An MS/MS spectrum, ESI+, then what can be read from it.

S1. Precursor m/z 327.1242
strong (>30%): 163.039 [C9H7O3+] 107.049 [C7H7O+]
medium (5-30%): 97.030 [C5H5O2+] 119.045 91.054 [C7H7+] 115.055 [C9H7+] 177.047 145.090 95.087 [C7H11+] 134.059 198.093 135.044 [C8H7O2+] 120.092 208.186
Annotation: Ion formula C19H19O5+; adduct and structure open. Retention 209 s.
Chance of each structure for C19H18O5 [M+H]+: 0.08 Geiparvarin, CC(=CCOc1ccc2ccc(=O)oc2c1)C1=CC(=O)C(C)(C)O1; 0.05 CC(=CCOc1ccc2ccc(=O)oc2c1)CC1C=C(C)C(=O)O1; 0.87 none of these

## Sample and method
Mass spectrometer: Maxis II HD Bruker q-TOF
Material: furo[3,2-g]chromen-7-one
Run type: standard
Data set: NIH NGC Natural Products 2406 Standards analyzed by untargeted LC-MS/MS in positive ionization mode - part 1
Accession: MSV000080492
